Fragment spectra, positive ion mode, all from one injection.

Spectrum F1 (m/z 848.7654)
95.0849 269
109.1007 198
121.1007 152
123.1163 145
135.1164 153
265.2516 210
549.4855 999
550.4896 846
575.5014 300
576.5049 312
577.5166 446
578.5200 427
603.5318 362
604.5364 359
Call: Lipid: TG 50:2 (C53H98O6, [M+NH4]+). Retention 4276 s.
Fragment ions: 95.0849: C7H11+ | 109.1007: C8H13+ | 121.1007: C9H13+ | 123.1163: C9H15+ | 135.1164: C10H15+ | 265.2516: C18H33O+ | 549.4855: C35H65O4+ | 575.5014: C37H67O4+ | 577.5166: C37H69O4+ | 603.5318: C39H71O4+ | 604.5364: C39H72O4+•

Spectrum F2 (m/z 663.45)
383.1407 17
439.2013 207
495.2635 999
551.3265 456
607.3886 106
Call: C42H63O4P, seen as [M+H]+. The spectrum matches Tris(2,4-di-tert-butylphenyl)phosphate, CC(C)(C)c1ccc(OP(=O)(Oc2ccc(C(C)(C)C)cc2C(C)(C)C)Oc2ccc(C(C)(C)C)cc2C(C)(C)C)c(C(C)(C)C)c1 (MSI level 2). Retention 5030 s.
Fragment ions: 383.1407: C22H24O4P+ | 439.2013: C26H32O4P+ | 495.2635: C30H40O4P+ | 551.3265: C34H48O4P+ | 607.3886: C38H56O4P+ loss of C4H8

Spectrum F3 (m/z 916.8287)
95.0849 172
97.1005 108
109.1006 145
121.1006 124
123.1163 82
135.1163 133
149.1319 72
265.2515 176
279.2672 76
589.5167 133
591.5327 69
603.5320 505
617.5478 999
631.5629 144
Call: Level 3: TG 55:3 | C58H106O6 | [M+NH4]+. Retention 4349 s.
Fragment ions: 95.0849: C7H11+ | 97.1005: C7H13+ | 109.1006: C8H13+ | 121.1006: C9H13+ | 123.1163: C9H15+ | 135.1163: C10H15+ | 149.1319: C11H17+ | 265.2515: C18H33O+ | 279.2672: C19H35O+ | 589.5167: C38H69O4+ | 591.5327: C38H71O4+ | 603.5320: C39H71O4+ | 617.5478: C40H73O4+ | 631.5629: C41H75O4+

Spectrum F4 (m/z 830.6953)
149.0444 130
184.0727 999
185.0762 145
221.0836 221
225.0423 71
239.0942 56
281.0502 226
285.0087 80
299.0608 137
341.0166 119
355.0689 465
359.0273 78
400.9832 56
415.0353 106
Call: Lipid: PC O-40:1 (C48H96NO7P, [M+H]+). Sum composition; the individual chains are not resolved. Retention 3958 s.
Fragment ions: 184.0727: C5H15NO4P+

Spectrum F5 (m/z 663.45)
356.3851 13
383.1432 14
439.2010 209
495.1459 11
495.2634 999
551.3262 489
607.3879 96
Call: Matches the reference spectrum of Tris(2,4-di-tert-butylphenyl)phosphate. Formula C42H63O4P, ion [M+H]+, structure CC(C)(C)c1ccc(OP(=O)(Oc2ccc(C(C)(C)C)cc2C(C)(C)C)Oc2ccc(C(C)(C)C)cc2C(C)(C)C)c(C(C)(C)C)c1. Retention 4771 s.
Fragment ions: 439.2010: C26H32O4P+ | 495.2634: C30H40O4P+ | 551.3262: C34H48O4P+ | 607.3879: C38H56O4P+ loss of C4H8

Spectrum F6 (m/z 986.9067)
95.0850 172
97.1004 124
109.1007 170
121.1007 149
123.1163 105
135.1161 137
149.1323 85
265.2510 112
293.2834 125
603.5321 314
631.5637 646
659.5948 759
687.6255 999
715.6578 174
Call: [M+NH4]+ of TG 60:3, C63H116O6 (rule-based lipid annotation). Retention 4432 s.
Fragment ions: 95.0850: C7H11+ | 97.1004: C7H13+ | 109.1007: C8H13+ | 121.1007: C9H13+ | 123.1163: C9H15+ | 135.1161: C10H15+ | 149.1323: C11H17+ | 265.2510: C18H33O+ | 293.2834: C20H37O+ | 603.5321: C39H71O4+ | 631.5637: C41H75O4+ | 659.5948: C43H79O4+ | 687.6255: C45H83O4+ | 715.6578: C47H87O4+

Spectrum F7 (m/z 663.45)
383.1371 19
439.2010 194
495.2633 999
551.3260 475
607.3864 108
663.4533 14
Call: Neutral formula C42H63O4P ([M+H]+); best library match Tris(2,4-di-tert-butylphenyl)phosphate, SMILES CC(C)(C)c1ccc(OP(=O)(Oc2ccc(C(C)(C)C)cc2C(C)(C)C)Oc2ccc(C(C)(C)C)cc2C(C)(C)C)c(C(C)(C)C)c1. Retention 4836 s.
Fragment ions: 383.1371: C22H24O4P+ | 439.2010: C26H32O4P+ | 495.2633: C30H40O4P+ | 551.3260: C34H48O4P+ | 607.3864: C38H56O4P+ loss of C4H8 | 663.4533: precursor

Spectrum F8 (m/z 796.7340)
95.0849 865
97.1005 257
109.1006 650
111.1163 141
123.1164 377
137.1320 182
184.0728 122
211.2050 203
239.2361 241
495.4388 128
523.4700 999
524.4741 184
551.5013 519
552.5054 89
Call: Lipid: TG 46:0 (C49H94O6, [M+NH4]+). Retention 4278 s.
Fragment ions: 95.0849: C7H11+ | 97.1005: C7H13+ | 109.1006: C8H13+ | 111.1163: C8H15+ | 123.1164: C9H15+ | 137.1320: C10H17+ | 211.2050: C14H27O+ | 239.2361: C16H31O+ | 495.4388: C31H59O4+ | 523.4700: C33H63O4+ | 551.5013: C35H67O4+

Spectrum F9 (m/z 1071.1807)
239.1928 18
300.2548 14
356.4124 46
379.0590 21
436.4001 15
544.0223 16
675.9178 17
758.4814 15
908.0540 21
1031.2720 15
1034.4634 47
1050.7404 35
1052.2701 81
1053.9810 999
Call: No confident match or formula. Retention 4745 s.

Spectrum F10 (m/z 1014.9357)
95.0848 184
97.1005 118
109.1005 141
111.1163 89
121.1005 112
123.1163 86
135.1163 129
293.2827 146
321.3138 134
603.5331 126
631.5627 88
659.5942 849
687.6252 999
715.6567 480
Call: Level 3: TG 62:3 | C65H120O6 | [M+NH4]+. Retention 4464 s.
Fragment ions: 95.0848: C7H11+ | 97.1005: C7H13+ | 109.1005: C8H13+ | 111.1163: C8H15+ | 121.1005: C9H13+ | 123.1163: C9H15+ | 135.1163: C10H15+ | 293.2827: C20H37O+ | 321.3138: C22H41O+ | 603.5331: C39H71O4+ | 631.5627: C41H75O4+ | 659.5942: C43H79O4+ | 687.6252: C45H83O4+ | 715.6567: C47H87O4+

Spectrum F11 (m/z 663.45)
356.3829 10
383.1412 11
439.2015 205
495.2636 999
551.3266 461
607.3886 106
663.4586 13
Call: Level 2: Tris(2,4-di-tert-butylphenyl)phosphate | C42H63O4P | [M+H]+ | CC(C)(C)c1ccc(OP(=O)(Oc2ccc(C(C)(C)C)cc2C(C)(C)C)Oc2ccc(C(C)(C)C)cc2C(C)(C)C)c(C(C)(C)C)c1. Retention 4901 s.
Fragment ions: 383.1412: C22H24O4P+ | 439.2015: C26H32O4P+ | 495.2636: C30H40O4P+ | 551.3266: C34H48O4P+ | 607.3886: C38H56O4P+ loss of C4H8 | 663.4586: precursor

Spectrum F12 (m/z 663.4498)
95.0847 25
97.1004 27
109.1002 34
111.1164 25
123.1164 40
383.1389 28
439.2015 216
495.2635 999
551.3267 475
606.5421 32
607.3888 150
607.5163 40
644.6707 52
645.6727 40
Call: C42H63O4P, seen as [M+H]+. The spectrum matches Tris(2,4-di-tert-butylphenyl)phosphate, CC(C)(C)c1ccc(OP(=O)(Oc2ccc(C(C)(C)C)cc2C(C)(C)C)Oc2ccc(C(C)(C)C)cc2C(C)(C)C)c(C(C)(C)C)c1 (MSI level 2). Retention 4007 s.
Fragment ions: 383.1389: C22H24O4P+ | 439.2015: C26H32O4P+ | 495.2635: C30H40O4P+ | 551.3267: C34H48O4P+ | 607.3888: C38H56O4P+ loss of C4H8

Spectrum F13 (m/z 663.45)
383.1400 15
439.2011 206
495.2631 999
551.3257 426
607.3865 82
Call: [M+H]+ of Tris(2,4-di-tert-butylphenyl)phosphate (C42H63O4P); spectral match. CC(C)(C)c1ccc(OP(=O)(Oc2ccc(C(C)(C)C)cc2C(C)(C)C)Oc2ccc(C(C)(C)C)cc2C(C)(C)C)c(C(C)(C)C)c1. Retention 5288 s.
Fragment ions: 383.1400: C22H24O4P+ | 439.2011: C26H32O4P+ | 495.2631: C30H40O4P+ | 551.3257: C34H48O4P+ | 607.3865: C38H56O4P+ loss of C4H8

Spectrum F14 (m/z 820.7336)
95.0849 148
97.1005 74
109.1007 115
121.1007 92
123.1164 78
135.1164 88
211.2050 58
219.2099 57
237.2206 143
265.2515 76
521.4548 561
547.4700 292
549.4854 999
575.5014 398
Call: triacylglycerol; TG 48:2; C51H94O6; [M+NH4]+. Retention 4232 s.
Fragment ions: 95.0849: C7H11+ | 97.1005: C7H13+ | 109.1007: C8H13+ | 121.1007: C9H13+ | 123.1164: C9H15+ | 135.1164: C10H15+ | 211.2050: C14H27O+ | 219.2099: C16H27+ | 237.2206: C16H29O+ | 265.2515: C18H33O+ | 521.4548: C33H61O4+ | 547.4700: C35H63O4+ | 549.4854: C35H65O4+ | 575.5014: C37H67O4+

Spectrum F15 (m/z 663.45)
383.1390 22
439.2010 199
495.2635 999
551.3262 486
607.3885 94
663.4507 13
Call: Tris(2,4-di-tert-butylphenyl)phosphate, C42H63O4P, [M+H]+, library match (level 2). SMILES CC(C)(C)c1ccc(OP(=O)(Oc2ccc(C(C)(C)C)cc2C(C)(C)C)Oc2ccc(C(C)(C)C)cc2C(C)(C)C)c(C(C)(C)C)c1. Retention 4965 s.
Fragment ions: 383.1390: C22H24O4P+ | 439.2010: C26H32O4P+ | 495.2635: C30H40O4P+ | 551.3262: C34H48O4P+ | 607.3885: C38H56O4P+ loss of C4H8 | 663.4507: precursor

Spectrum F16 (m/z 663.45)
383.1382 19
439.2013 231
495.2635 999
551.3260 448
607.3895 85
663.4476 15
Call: C42H63O4P, seen as [M+H]+. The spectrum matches Tris(2,4-di-tert-butylphenyl)phosphate, CC(C)(C)c1ccc(OP(=O)(Oc2ccc(C(C)(C)C)cc2C(C)(C)C)Oc2ccc(C(C)(C)C)cc2C(C)(C)C)c(C(C)(C)C)c1 (MSI level 2). Retention 5223 s.
Fragment ions: 383.1382: C22H24O4P+ | 439.2013: C26H32O4P+ | 495.2635: C30H40O4P+ | 551.3260: C34H48O4P+ | 607.3895: C38H56O4P+ loss of C4H8 | 663.4476: precursor

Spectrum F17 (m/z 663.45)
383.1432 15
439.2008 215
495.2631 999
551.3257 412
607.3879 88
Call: Neutral formula C42H63O4P ([M+H]+); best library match Tris(2,4-di-tert-butylphenyl)phosphate, SMILES CC(C)(C)c1ccc(OP(=O)(Oc2ccc(C(C)(C)C)cc2C(C)(C)C)Oc2ccc(C(C)(C)C)cc2C(C)(C)C)c(C(C)(C)C)c1. Retention 5094 s.
Fragment ions: 439.2008: C26H32O4P+ | 495.2631: C30H40O4P+ | 551.3257: C34H48O4P+ | 607.3879: C38H56O4P+ loss of C4H8

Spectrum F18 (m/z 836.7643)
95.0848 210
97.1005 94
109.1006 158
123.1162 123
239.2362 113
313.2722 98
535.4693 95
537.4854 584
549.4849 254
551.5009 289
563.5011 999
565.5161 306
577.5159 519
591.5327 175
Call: Lipid: TG 49:1 (C52H98O6, [M+NH4]+). Retention 4307 s.
Fragment ions: 95.0848: C7H11+ | 97.1005: C7H13+ | 109.1006: C8H13+ | 123.1162: C9H15+ | 239.2362: C16H31O+ | 313.2722: C19H37O3+ | 535.4693: C34H63O4+ | 537.4854: C34H65O4+ | 549.4849: C35H65O4+ | 551.5009: C35H67O4+ | 563.5011: C36H67O4+ | 565.5161: C36H69O4+ | 577.5159: C37H69O4+ | 591.5327: C38H71O4+

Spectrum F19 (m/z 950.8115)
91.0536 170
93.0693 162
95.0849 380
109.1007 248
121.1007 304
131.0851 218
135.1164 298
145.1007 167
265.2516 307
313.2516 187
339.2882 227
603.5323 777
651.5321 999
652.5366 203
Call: Level 3: TG 58:7 | C61H104O6 | [M+NH4]+. Retention 4280 s.
Fragment ions: 91.0536: C7H7+ | 93.0693: C7H9+ | 95.0849: C7H11+ | 109.1007: C8H13+ | 121.1007: C9H13+ | 131.0851: C10H11+ | 135.1164: C10H15+ | 145.1007: C11H13+ | 265.2516: C18H33O+ | 313.2516: C22H33O+ | 339.2882: C21H39O3+ | 603.5323: C39H71O4+ | 651.5321: C43H71O4+

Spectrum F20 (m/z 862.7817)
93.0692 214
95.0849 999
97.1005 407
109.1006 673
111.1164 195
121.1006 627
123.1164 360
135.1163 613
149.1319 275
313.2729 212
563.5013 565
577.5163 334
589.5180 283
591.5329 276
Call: Lipid: TG 51:2 (C54H100O6, [M+NH4]+). Retention 4315 s.
Fragment ions: 93.0692: C7H9+ | 95.0849: C7H11+ | 97.1005: C7H13+ | 109.1006: C8H13+ | 111.1164: C8H15+ | 121.1006: C9H13+ | 123.1164: C9H15+ | 135.1163: C10H15+ | 149.1319: C11H17+ | 313.2729: C19H37O3+ | 563.5013: C36H67O4+ | 577.5163: C37H69O4+ | 589.5180: C38H69O4+ | 591.5329: C38H71O4+

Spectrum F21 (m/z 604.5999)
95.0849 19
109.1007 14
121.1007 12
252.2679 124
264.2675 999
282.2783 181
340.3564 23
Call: Head-group and chain ions give ceramide: Cer 18:1;O2/22:0, C40H79NO3, [M+H-H2O]+. Retention 3886 s.
Fragment ions: 252.2679: C17H34N+ | 264.2675: C18H34N+ | 282.2783: C18H36NO+

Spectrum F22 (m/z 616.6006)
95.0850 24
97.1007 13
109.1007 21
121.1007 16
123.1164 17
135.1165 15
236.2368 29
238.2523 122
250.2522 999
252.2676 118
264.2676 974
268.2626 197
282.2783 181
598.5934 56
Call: ceramide; Cer 41:2;O2; C41H79NO3; [M+H-H2O]+. Retention 3835 s.
Fragment ions: 238.2523: C16H32N+ | 250.2522: C17H32N+ | 252.2676: C17H34N+ | 264.2676: C18H34N+ | 268.2626: C17H34NO+ | 282.2783: C18H36NO+

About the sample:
Species: Homo sapiens
Instrument: LTQ Orbitrap Velos
Preparation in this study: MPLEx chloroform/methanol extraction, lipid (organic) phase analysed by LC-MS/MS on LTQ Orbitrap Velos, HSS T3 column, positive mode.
Time: 48 h
Material: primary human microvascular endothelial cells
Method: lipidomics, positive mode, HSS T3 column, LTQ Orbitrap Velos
Treatment: mock infection
Extract: MPLEx chloroform phase (lipids)
Dataset: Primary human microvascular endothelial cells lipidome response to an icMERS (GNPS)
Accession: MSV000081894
